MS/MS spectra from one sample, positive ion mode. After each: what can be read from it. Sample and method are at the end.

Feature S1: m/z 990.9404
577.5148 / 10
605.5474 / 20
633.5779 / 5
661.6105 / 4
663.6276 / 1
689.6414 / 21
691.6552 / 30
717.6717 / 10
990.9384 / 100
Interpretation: Lipid: TG 60:1 (C63H120O6, [M+NH4]+). Only the total of carbons and double bonds is known. Retention time: 11.9 min.
Peaks:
- m/z 605.5474 C39H73O4+
- m/z 633.5779 C41H77O4+
- m/z 661.6105 C43H81O4+
- m/z 689.6414 C45H85O4+
- m/z 717.6717 C47H89O4+
- m/z 990.9384 C63H124NO6+ precursor

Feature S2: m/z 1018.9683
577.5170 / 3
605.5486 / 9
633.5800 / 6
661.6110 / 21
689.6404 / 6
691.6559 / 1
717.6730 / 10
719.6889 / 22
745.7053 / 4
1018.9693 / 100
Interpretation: triacylglycerol; TG 62:1; C65H124O6; [M+NH4]+. Only the total of carbons and double bonds is known. Retention time: 12.3 min.
Peaks:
- m/z 577.5170 C37H69O4+
- m/z 605.5486 C39H73O4+
- m/z 633.5800 C41H77O4+
- m/z 661.6110 C43H81O4+
- m/z 689.6404 C45H85O4+
- m/z 717.6730 C47H89O4+
- m/z 719.6889 C47H91O4+
- m/z 745.7053 C49H93O4+
- m/z 1018.9693 C65H128NO6+ precursor

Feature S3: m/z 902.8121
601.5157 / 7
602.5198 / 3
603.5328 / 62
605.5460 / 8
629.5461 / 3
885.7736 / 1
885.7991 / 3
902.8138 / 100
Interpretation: Level 3: TG 54:3 | C57H104O6 | [M+NH4]+. Sum composition; the individual chains are not resolved. Retention time: 14.4 min.
Peaks:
- m/z 601.5157 C39H69O4+
- m/z 603.5328 C39H71O4+
- m/z 902.8138 C57H108NO6+ precursor

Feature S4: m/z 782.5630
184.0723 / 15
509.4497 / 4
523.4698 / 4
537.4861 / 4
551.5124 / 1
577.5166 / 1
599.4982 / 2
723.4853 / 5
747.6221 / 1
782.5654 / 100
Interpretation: The ion is C42H82NNaO8P+. Likely class: Glycerophospholipids. (p = 1.00). Retention time: 16.4 min.

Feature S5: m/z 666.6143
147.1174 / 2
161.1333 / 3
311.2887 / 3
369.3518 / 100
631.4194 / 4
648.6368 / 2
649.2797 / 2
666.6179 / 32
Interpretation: cholesteryl ester; CE 18:2; C45H76O2; [M+NH4]+. Retention time: 16.6 min.
Peaks:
- m/z 369.3518 C27H45+
- m/z 666.6179 C45H80NO2+ precursor

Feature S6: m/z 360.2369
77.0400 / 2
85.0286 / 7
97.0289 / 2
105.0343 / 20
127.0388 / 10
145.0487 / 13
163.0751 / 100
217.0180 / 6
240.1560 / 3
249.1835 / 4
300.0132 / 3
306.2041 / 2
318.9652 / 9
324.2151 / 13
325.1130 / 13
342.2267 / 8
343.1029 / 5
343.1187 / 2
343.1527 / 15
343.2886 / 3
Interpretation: Best formula C18H33NO6 as [M+H]+; not identified further. Retention time: 17.2 min.
Peaks:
- m/z 85.0286 C4H5O2+
- m/z 105.0343 C7H5O+
- m/z 127.0388 C6H7O3+
- m/z 145.0487 C6H9O4+
- m/z 163.0751 C10H11O2+ (C8H23NO4 lost)
- m/z 324.2151 C18H30NO4+ (2 H2O lost)
- m/z 342.2267 C18H32NO5+ (H2O lost)

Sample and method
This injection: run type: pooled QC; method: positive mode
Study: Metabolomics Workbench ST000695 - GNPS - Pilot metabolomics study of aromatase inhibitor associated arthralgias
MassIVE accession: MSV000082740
